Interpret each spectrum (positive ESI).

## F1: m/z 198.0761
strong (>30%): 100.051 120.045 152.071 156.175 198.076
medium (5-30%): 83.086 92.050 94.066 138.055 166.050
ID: Ion formula C9H12NO4+; adduct and structure open. Estimated probability 1.00. RT = 290 s.
Assigned peaks: 83.086: C6H11+; 92.050: C6H6N+; 94.066: C6H8N+; 120.045: C7H6NO+ (loss of C2H6O3); 138.055: C7H8NO2+ (loss of C2H4O2); 152.071: C8H10NO2+ (loss of CH2O2); 166.050: C8H8NO3+ (loss of CH4O); 198.076: precursor

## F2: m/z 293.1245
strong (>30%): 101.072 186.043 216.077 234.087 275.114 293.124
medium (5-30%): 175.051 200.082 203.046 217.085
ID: Likely formula C13H16N4O4 ([M+H]+, ion C13H17N4O4+). Estimated probability 0.87. RT = 367 s.
Assigned peaks: 101.072: C4H9N2O+; 175.051: C9H7N2O2+; 186.043: C10H6N2O2+•; 200.082: C11H10N3O+ (loss of C2H7NO3); 203.046: C10H7N2O3+ (loss of C3H10N2O); 216.077: C11H10N3O2+ (loss of C2H7NO2); 217.085: C11H11N3O2+•; 234.087: C11H12N3O3+ (loss of C2H5NO); 275.114: C13H15N4O3+ (loss of H2O); 293.124: precursor

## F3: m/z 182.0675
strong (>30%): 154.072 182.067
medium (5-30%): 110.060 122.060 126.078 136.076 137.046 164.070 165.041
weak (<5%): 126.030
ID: Likely formula C6H7N5O2 ([M+H]+, ion C6H8N5O2+). Estimated probability 0.97. RT = 299 s.
Assigned peaks: 126.030: C4H4N3O2+ (loss of C2H4N2); 137.046: C5H5N4O+ (loss of CH3NO); 154.072: C5H8N5O+ (loss of CO); 165.041: C6H5N4O2+ (loss of NH3); 182.067: precursor

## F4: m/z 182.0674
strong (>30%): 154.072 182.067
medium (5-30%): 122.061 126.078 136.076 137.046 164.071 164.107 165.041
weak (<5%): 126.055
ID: Likely formula C6H7N5O2 ([M+H]+, ion C6H8N5O2+). Estimated probability 0.94. RT = 324 s.
Assigned peaks: 137.046: C5H5N4O+ (loss of CH3NO); 154.072: C5H8N5O+ (loss of CO); 165.041: C6H5N4O2+ (loss of NH3); 182.067: precursor

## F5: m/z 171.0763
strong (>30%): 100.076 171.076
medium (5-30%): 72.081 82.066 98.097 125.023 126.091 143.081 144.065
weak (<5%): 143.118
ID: Likely formula C7H10N2O3 ([M+H]+, ion C7H11N2O3+). Estimated probability 0.86. RT = 416 s.
Assigned peaks: 72.081: C4H10N+ (loss of C3HNO3); 82.066: C5H8N+ (loss of C2H3NO3); 100.076: C5H10NO+ (loss of C2HNO2); 125.023: C6H5O3+ (loss of CH6N2); 143.081: C6H11N2O2+ (loss of CO); 144.065: C6H10NO3+ (loss of HCN); 171.076: precursor
Ranked candidates for C7H10N2O3 [M+H]+: O=C1NC(=O)N2CCC(O)CC12: 0.10; something else: 0.90

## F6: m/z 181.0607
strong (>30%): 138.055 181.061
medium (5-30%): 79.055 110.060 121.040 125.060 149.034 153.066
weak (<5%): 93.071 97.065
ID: Ion formula C8H9N2O3+; adduct and structure open. Estimated probability 0.99. RT = 304 s.
Assigned peaks: 79.055: C6H7+; 93.071: C7H9+ (loss of CN2O3); 97.065: C6H9O+ (loss of C2N2O2); 110.060: C6H8NO+ (loss of C2HNO2); 121.040: C6H5N2O+ (loss of C2H4O2); 125.060: C7H9O2+ (loss of CN2O); 138.055: C7H8NO2+ (loss of HNCO); 149.034: C7H5N2O2+ (loss of CH4O); 153.066: C7H9N2O2+ (loss of CO); 181.061: precursor

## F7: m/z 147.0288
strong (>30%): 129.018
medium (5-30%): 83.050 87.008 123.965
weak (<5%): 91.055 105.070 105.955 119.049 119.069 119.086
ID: Likely formula C5H6O5 ([M+H]+, ion C5H7O5+). Estimated probability 0.97. RT = 287 s.
Assigned peaks: 87.008: C3H3O3+ (loss of C2H4O2); 129.018: C5H5O4+ (loss of H2O)
Ranked candidates for C5H6O5 [M+H]+: Acetonedicarboxylic acid, O=C(O)CC(=O)CC(=O)O: 0.19; Alpha-ketoglutaric acid, O=C(O)CCC(=O)C(=O)O: 0.07; something else: 0.74

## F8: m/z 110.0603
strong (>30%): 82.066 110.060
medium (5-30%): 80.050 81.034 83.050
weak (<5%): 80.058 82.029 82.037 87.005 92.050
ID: Ion formula C6H8NO+; adduct and structure open. Estimated probability 1.00. RT = 367 s.
Assigned peaks: 80.050: C5H6N+ (loss of CH2O); 81.034: C5H5O+ (loss of CH3N); 82.029: C4H4NO+ (loss of C2H4); 82.066: C5H8N+ (loss of CO); 83.050: C5H7O+ (loss of HCN); 92.050: C6H6N+ (loss of H2O); 110.060: precursor

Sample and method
Organism or sample type: Streptomyces scabies
Acquired on: Q Exactive
Genotype: wild type
Extract: methanol
Medium: OBA
Data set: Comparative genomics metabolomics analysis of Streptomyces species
Keywords: Clavulanic acid, Streptomyces, Microbial metabolomics
